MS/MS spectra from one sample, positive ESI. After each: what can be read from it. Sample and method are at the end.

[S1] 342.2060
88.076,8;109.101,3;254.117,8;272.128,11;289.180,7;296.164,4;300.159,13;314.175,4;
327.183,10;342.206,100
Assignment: Peaks explained: 314.175 C19H24NO3+, 300.159 C18H22NO3+, 289.180 C18H25O3+, 272.128 C16H18NO3+, 254.117 C16H16NO2+, 88.076 C4H10NO+. Ion formula C21H28NO3+; adduct and structure open. Class: Benzene and substituted derivatives. RT 4.3 min.

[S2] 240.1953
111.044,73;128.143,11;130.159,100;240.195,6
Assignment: Assigned ions: 130.159 C8H20N+, 111.044 C6H7O2+. Ion C14H26NO2+, likely [M+H]+ of C14H25NO2; structure open. RT 4.0 min.
Ranked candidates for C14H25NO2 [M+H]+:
[5-[(octylamino)methyl]furan-2-yl]methanol, CCCCCCCCNCc1ccc(CO)o1 (0.45)
[5-[(dibutylamino)methyl]furan-2-yl]methanol, CCCCN(CCCC)Cc1ccc(CO)o1 (0.24)
[5-[[bis(2-methylpropyl)amino]methyl]furan-2-yl]methanol, CC(C)CN(Cc1ccc(CO)o1)CC(C)C (0.04)
none of these (0.27)

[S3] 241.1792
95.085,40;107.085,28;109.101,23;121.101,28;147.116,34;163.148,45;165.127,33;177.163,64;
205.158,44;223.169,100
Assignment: Main product ions: 223.169 C14H23O2+, 205.158 C14H21O+, 177.163 C13H21+, 163.148 C12H19+, 147.116 C11H15+, 95.085 C7H11+. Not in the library, but it fragments like FA 18:2;O offset by -56.0626 = -C4H8. Formula C14H24O3, [M+H]+. Likely change: C4H8 fewer (shorter chain). The link is tentative. RT 3.9 min.

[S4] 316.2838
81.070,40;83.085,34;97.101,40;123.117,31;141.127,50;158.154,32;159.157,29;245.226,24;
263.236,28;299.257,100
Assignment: Fragment formulas: 299.257 C18H35O3+, 141.127 C9H17O+. Ion formula C18H38NO3+; adduct and structure open. Class: Fatty Acyls. RT 3.7 min.

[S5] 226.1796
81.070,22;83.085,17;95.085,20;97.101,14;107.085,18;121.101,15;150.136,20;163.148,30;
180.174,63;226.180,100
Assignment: Fragments: 180.174 C12H22N+, 163.148 C12H19+, 107.085 C8H11+, 95.085 C7H11+, 83.085 C6H11+, 81.070 C6H9+. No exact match. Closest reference: Brassylic acid, O=C(O)CCCCCCCCCCCC(=O)O ([M+H-H2O]+ 227.1642), shifted by -0.9840 (+HN -O). That gives C13H24NO2+. The scaffold is a hypothesis. RT 3.4 min.

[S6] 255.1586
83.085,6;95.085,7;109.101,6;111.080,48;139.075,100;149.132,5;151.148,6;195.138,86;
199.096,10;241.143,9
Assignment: Fragments: 195.138 C12H19O2+, 139.075 C8H11O2+. Ion formula C14H23O4+; adduct and structure open. RT 4.1 min.

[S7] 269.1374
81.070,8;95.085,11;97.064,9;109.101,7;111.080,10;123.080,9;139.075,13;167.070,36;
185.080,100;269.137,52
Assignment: Fragments: 185.080 C9H13O4+, 167.070 C9H11O3+, 139.075 C8H11O2+, 95.085 C7H11+. Ion formula C14H21O5+; adduct and structure open. RT 3.6 min.
Ranked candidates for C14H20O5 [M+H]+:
Phomaligadione B, CCC(C)C(=O)OC1(C)C(=O)CC(OC)=C(C)C1=O (0.12)
CCC(C)C(=O)OC1(C)C(=O)C(C)=C(O)C=C1OC (0.04)
none of these (0.84)

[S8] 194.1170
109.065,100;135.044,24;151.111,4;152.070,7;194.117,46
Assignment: Fragment formulas: 152.070 C8H10NO2+, 151.111 C10H15O+, 135.044 C8H7O2+, 109.065 C7H9O+. Ion formula C11H16NO2+; adduct and structure open. RT 3.7 min.

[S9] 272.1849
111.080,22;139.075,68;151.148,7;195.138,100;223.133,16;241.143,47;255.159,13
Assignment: Assigned ions: 241.143 C13H21O4+, 195.138 C12H19O2+, 139.075 C8H11O2+, 111.080 C7H11O+. Ion formula C14H26NO4+; adduct and structure open. RT 4.1 min.

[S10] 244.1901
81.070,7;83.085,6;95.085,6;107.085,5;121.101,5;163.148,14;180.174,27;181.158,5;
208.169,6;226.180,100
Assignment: Assigned ions: 226.180 C13H24NO2+, 180.174 C12H22N+, 163.148 C12H19+, 81.070 C6H9+. Ion C13H26NO3+, likely [M+H]+ of C13H25NO3; structure open. Class: Fatty Acyls. RT 3.4 min.
Ranked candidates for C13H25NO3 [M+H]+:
13-amino-13-oxotridecanoic acid, NC(=O)CCCCCCCCCCCC(=O)O (in silico) (0.21)
none of these (0.79)

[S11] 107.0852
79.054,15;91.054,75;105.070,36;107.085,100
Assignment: Fragments: 91.054 C7H7+, 79.054 C6H7+. Ion formula C8H11+; adduct and structure open. RT 3.7 min.

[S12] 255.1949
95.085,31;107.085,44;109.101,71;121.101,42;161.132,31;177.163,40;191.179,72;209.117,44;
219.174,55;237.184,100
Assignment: Main product ions: 237.184 C15H25O2+, 191.179 C14H23+. Ion formula C15H27O3+; adduct and structure open. RT 4.2 min.

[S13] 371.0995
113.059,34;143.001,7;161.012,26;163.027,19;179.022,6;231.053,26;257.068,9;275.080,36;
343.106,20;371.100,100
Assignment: Not annotated. RT 4.0 min.

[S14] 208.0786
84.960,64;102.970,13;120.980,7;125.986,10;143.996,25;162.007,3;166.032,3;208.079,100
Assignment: Unknown. RT 3.8 min.

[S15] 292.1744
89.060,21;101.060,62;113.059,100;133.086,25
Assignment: Best ion formula, uncertain: C13H26NO6+. RT 3.6 min.

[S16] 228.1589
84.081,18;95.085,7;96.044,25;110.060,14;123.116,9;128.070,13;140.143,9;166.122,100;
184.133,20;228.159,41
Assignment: Ion C12H22NO3+, likely [M+H]+ of C12H21NO3; structure open. RT 3.7 min.

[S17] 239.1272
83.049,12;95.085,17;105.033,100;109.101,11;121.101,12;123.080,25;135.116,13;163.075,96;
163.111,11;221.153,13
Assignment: Peaks explained: 163.075 C10H11O2+, 135.116 C10H15+, 123.080 C8H11O+, 121.101 C9H13+, 105.033 C7H5O+, 95.085 C7H11+. Ion C13H19O4+, likely [M+H]+ of C13H18O4; structure open. Class: Benzene and substituted derivatives. RT 3.5 min.

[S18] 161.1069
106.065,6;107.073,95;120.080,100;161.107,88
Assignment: Main product ions: 120.080 C8H10N+, 106.065 C7H8N+. Ion formula C10H13N2+; adduct and structure open. Class: Organonitrogen compounds. RT 3.6 min.

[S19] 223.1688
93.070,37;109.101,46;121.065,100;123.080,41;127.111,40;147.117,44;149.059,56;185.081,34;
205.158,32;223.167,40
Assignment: Peaks explained: 147.117 C11H15+, 121.065 C8H9O+, 109.101 C8H13+. Ion formula C14H23O2+; adduct and structure open. RT 3.5 min.

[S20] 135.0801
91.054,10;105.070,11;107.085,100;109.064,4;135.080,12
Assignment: Peaks explained: 107.085 C8H11+, 105.070 C8H9+, 91.054 C7H7+. Ion formula C9H11O+; adduct and structure open. Class: Benzene and substituted derivatives. RT 3.8 min.

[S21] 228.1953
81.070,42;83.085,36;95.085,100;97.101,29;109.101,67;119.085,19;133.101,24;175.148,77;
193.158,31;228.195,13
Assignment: Main product ions: 175.148 C13H19+, 109.101 C8H13+, 95.085 C7H11+, 81.070 C6H9+. Ion formula C13H26NO2+; adduct and structure open. Class: Fatty Acyls. RT 3.7 min.

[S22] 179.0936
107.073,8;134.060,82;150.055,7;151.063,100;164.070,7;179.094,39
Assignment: Unknown. RT 4.3 min.

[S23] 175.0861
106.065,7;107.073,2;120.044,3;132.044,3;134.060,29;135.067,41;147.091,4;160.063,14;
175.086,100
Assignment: Fragment formulas: 147.091 C9H11N2+, 134.060 C8H8NO+, 106.065 C7H8N+. Ion formula C10H11N2O+; adduct and structure open. RT 3.4 min.

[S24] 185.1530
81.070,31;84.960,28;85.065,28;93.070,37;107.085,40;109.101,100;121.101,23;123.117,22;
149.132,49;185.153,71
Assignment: Peaks explained: 149.132 C11H17+, 109.101 C8H13+, 107.085 C8H11+, 93.070 C7H9+, 85.065 C5H9O+, 81.070 C6H9+. Ion C11H21O2+, likely [M+H]+ of C11H20O2; structure open. RT 3.5 min.

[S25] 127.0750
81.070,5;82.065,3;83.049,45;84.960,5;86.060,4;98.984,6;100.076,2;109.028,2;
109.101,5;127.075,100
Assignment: Assigned ions: 83.049 C5H7O+, 81.070 C6H9+. Ion formula C7H11O2+; adduct and structure open. RT 4.1 min.
Ranked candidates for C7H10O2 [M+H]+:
ethenyl 3-methylbut-2-enoate, C=COC(=O)C=C(C)C (0.06)
6-heptynoic acid, C#CCCCCC(=O)O (0.05)
none of these (0.89)

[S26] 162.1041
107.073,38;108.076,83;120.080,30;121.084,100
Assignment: Unassigned. RT 3.5 min.

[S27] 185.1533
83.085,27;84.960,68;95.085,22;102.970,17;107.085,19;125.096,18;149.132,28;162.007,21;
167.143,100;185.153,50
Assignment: Main product ions: 167.143 C11H19O+, 149.132 C11H17+, 83.085 C6H11+. Ion C11H21O2+, likely [M+H]+ of C11H20O2; structure open. RT 4.1 min.

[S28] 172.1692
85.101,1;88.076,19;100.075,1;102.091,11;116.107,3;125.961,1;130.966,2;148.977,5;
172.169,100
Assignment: Fragments: 116.107 C6H14NO+, 102.091 C5H12NO+, 100.075 C5H10NO+, 88.076 C4H10NO+, 85.101 C6H13+. Ion C10H22NO+, likely [M+H]+ of C10H21NO; structure open. RT 4.1 min.
Ranked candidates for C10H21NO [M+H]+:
Decanamide, CCCCCCCCCC(N)=O (0.12)
N,N-Dimethyloctanamide, CCCCCCCC(=O)N(C)C (0.07)
none of these (0.81)

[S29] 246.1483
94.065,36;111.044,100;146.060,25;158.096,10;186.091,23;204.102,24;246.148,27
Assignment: Fragments: 146.060 C9H8NO+, 111.044 C6H7O2+, 94.065 C6H8N+. Ion C15H20NO2+, likely [M+H]+ of C15H19NO2; structure open. RT 4.4 min.

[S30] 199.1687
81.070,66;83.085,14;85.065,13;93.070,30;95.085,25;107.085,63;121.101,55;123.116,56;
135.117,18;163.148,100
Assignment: Peaks explained: 163.148 C12H19+, 123.116 C9H15+, 121.101 C9H13+, 107.085 C8H11+, 93.070 C7H9+, 81.070 C6H9+. Ion C12H23O2+, likely [M+H]+ of C12H22O2; structure open. RT 3.9 min.

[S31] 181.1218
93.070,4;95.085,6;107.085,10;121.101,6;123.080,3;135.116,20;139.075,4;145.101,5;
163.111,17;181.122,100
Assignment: Losses: H2O (water) to 163.111, CH2O2 (formic acid (or H2O + CO)) to 135.116, C3H6O2 (methyl acetate or propionic acid) to 107.085. C11H16O2, seen as [M+H]+. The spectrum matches Dihydroactinidiolide, CC1(C)CCCC2(C)OC(=O)C=C12 (MSI level 2). Class: Organoheterocyclic compounds / Benzofurans. RT 3.6 min.

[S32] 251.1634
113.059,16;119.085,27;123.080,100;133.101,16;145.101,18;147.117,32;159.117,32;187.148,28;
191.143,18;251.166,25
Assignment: Peaks explained: 187.148 C14H19+, 159.117 C12H15+, 147.117 C11H15+, 123.080 C8H11O+. Ion C15H23O3+, likely [M+H]+ of C15H22O3; structure open. RT 3.8 min.

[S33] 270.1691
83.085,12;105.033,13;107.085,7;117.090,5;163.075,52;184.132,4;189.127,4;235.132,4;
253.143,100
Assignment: Ion C14H24NO4+, likely [M+NH4]+ of C14H20O4; structure open. RT 3.5 min.

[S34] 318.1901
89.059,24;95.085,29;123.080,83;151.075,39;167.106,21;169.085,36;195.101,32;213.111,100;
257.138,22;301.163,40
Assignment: Peaks explained: 301.163 C15H25O6+, 213.111 C11H17O4+, 169.085 C9H13O3+, 151.075 C9H11O2+, 123.080 C8H11O+, 95.085 C7H11+. Ion C15H28NO6+, likely [M+NH4]+ of C15H24O6; structure open. RT 3.6 min.

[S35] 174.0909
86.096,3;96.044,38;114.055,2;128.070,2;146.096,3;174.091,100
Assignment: Peaks explained: 146.096 C10H12N+, 96.044 C5H6NO+. Ion formula C11H12NO+; adduct and structure open. RT 3.6 min.

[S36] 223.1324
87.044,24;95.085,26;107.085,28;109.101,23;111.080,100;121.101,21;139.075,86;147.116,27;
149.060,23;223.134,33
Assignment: Peaks explained: 147.116 C11H15+, 139.075 C8H11O2+, 111.080 C7H11O+, 107.085 C8H11+, 95.085 C7H11+, 87.044 C4H7O2+. Ion formula C13H19O3+; adduct and structure open. RT 3.4 min.

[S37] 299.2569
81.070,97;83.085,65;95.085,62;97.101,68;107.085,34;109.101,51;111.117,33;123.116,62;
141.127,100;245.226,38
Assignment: Main product ions: 141.127 C9H17O+, 97.101 C7H13+, 81.070 C6H9+. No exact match. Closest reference: FA 18:2 ([M+H]+ 281.2475), shifted by +18.0106 (+H2O). Ion formula C18H35O3+. Probably water added: a hydrated form, or a less dehydrated ion of the same compound; the site is not known. The link is tentative. RT 3.7 min.

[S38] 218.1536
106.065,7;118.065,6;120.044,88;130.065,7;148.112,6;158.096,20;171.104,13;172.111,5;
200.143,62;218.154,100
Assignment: Fragment formulas: 200.143 C14H18N+, 158.096 C11H12N+, 148.112 C10H14N+, 130.065 C9H8N+, 120.044 C7H6NO+, 106.065 C7H8N+. Ion C14H20NO+, likely [M+H]+ of C14H19NO; structure open. RT 4.4 min.

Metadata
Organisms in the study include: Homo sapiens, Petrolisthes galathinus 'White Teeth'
Instrument: Q Exactive
Run details: method: C18 reverse phase, ESI positive, Q Exactive; extract: methanol-water (1:1)
Data set: phase2 1000 teeth
Repository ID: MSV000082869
